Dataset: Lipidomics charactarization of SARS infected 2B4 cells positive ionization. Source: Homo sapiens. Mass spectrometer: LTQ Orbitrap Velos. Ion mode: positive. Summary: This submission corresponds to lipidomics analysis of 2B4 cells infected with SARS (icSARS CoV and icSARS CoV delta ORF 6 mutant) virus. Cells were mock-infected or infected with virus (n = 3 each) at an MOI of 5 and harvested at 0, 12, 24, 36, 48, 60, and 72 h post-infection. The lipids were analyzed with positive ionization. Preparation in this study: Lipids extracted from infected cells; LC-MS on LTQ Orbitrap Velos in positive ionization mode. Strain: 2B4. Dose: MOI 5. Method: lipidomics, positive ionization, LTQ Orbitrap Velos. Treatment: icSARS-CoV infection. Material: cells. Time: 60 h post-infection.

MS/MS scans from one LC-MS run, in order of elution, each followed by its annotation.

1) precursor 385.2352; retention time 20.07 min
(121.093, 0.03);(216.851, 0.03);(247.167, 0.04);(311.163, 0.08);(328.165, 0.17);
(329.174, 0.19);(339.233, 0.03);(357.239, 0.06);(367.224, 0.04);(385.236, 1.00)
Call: The ion is C24H33O4+. Estimated probability 0.96.
Peak formulas, by exact mass: 311.163: C20H23O3+ loss of C4H10O | 328.165: C20H24O4+• | 329.174: C20H25O4+ loss of C4H8 | 367.224: C24H31O3+ loss of H2O | 385.236: C24H33O4+ (precursor)

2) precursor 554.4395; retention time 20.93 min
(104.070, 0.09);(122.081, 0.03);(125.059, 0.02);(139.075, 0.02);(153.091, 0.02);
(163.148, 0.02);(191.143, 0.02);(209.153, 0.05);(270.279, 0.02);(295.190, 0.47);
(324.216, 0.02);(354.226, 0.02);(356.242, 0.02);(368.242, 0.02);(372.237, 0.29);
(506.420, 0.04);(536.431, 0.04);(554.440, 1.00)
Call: The ion is C32H60NO6+. Estimated probability 0.92.
Peak formulas, by exact mass: 104.070: C4H10NO2+ | 122.081: C4H12NO3+ | 125.059: C7H9O2+ | 139.075: C8H11O2+ | 153.091: C9H13O2+ | 163.148: C12H19+ | 209.153: C13H21O2+ | 270.279: C17H36NO+ | 295.190: C17H27O4+ | 356.242: C19H34NO5+ | 372.237: C19H34NO6+ | 506.420: C31H56NO4+ loss of CH4O2 | 536.431: C32H58NO5+ loss of H2O | 554.440: C32H60NO6+ (precursor)

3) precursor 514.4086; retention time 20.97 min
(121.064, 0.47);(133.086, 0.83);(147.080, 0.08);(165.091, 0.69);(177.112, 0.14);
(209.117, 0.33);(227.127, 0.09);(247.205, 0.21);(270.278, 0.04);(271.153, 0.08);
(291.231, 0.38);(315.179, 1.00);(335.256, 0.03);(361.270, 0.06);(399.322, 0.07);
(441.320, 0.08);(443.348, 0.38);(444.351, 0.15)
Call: Ion C29H56NO6+, likely [M+NH4]+ of C29H52O6; structure open. Estimated probability 0.97.
Peak formulas, by exact mass: 121.064: C8H9O+ | 147.080: C10H11O+ | 165.091: C10H13O2+ | 209.117: C12H17O3+ | 227.127: C12H19O4+ | 247.205: C17H27O+ | 271.153: C14H23O5+ | 315.179: C16H27O6+ | 441.320: C25H45O6+ loss of C4H11N

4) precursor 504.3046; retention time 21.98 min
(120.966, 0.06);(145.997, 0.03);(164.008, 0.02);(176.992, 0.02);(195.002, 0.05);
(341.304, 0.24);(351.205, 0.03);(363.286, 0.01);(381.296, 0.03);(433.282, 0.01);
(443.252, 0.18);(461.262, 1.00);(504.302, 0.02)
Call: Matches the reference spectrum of LPE 18:0: C23H48NO7P, ion [M+Na]+. Branching and the place of the chain on the backbone are not determined.
Peak formulas, by exact mass: 145.997: C2H6NNaO3P+ | 164.008: C2H8NNaO4P+ | 176.992: C3H7NaO5P+ | 195.002: C3H9NaO6P+ | 341.304: C21H41O3+ | 363.286: C21H40NaO3+ | 381.296: C21H42NaO4+ | 443.252: C21H41NaO6P+ loss of C2H7NO | 461.262: C21H43NaO7P+ loss of C2H5N | 504.302: C23H48NNaO7P+ (precursor)

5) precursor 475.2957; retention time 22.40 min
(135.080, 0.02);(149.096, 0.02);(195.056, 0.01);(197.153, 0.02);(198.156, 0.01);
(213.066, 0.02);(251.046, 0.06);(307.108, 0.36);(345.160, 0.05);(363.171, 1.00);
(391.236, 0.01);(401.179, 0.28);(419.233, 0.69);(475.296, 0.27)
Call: Ion C28H44O4P+, likely [M+H]+ of C28H43O4P; structure open. Estimated probability 0.96.
Peak formulas, by exact mass: 251.046: C12H12O4P+ | 307.108: C16H20O4P+ | 345.160: C20H26O3P+ | 363.171: C20H28O4P+ | 419.233: C24H36O4P+ loss of C4H8 | 475.296: C28H44O4P+ (precursor)
Possible structures for C28H43O4P [M+H]+ (probability): 35% bis(2,4-ditert-butylphenyl) hydrogen phosphate, CC(C)(C)c1ccc(OP(=O)(O)Oc2ccc(C(C)(C)C)cc2C(C)(C)C)c(C(C)(C)C)c1 | 65% not listed

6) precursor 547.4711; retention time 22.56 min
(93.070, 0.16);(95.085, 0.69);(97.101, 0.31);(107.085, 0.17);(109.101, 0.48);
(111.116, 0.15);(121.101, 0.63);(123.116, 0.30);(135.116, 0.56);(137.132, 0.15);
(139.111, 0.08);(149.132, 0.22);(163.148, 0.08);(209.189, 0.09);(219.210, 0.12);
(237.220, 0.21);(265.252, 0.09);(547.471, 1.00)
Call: Ion C35H63O4+, likely [M+H-H2O]+ of C35H64O5; structure open. Estimated probability 0.92.
Peak formulas, by exact mass: 93.070: C7H9+ | 95.085: C7H11+ | 97.101: C7H13+ | 107.085: C8H11+ | 109.101: C8H13+ | 111.116: C8H15+ | 121.101: C9H13+ | 123.116: C9H15+ | 135.116: C10H15+ | 137.132: C10H17+ | 139.111: C9H15O+ | 149.132: C11H17+ | 163.148: C12H19+ | 209.189: C14H25O+ | 219.210: C16H27+ | 237.220: C16H29O+ | 265.252: C18H33O+ | 547.471: C35H63O4+ (precursor)

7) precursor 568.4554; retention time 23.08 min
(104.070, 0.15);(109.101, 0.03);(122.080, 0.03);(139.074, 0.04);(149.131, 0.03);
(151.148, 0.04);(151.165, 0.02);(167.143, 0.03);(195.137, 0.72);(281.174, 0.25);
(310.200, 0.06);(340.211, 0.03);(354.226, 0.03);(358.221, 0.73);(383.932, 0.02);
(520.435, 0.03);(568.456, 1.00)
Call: Ion formula probably C33H62NO6+. Estimated probability 0.54.
Peak formulas, by exact mass: 104.070: C4H10NO2+ | 139.074: C8H11O2+ | 151.148: C11H19+ | 195.137: C12H19O2+ | 281.174: C16H25O4+ | 310.200: C17H28NO4+ | 340.211: C18H30NO5+ | 358.221: C18H32NO6+ | 520.435: C32H58NO4+ loss of CH4O2 | 568.456: C33H62NO6+ (precursor)

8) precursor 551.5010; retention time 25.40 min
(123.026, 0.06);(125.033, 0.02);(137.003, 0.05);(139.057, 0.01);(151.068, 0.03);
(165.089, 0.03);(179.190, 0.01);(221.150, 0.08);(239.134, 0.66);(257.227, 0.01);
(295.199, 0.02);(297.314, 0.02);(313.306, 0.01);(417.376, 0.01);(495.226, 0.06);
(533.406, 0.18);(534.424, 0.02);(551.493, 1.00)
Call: Unknown.
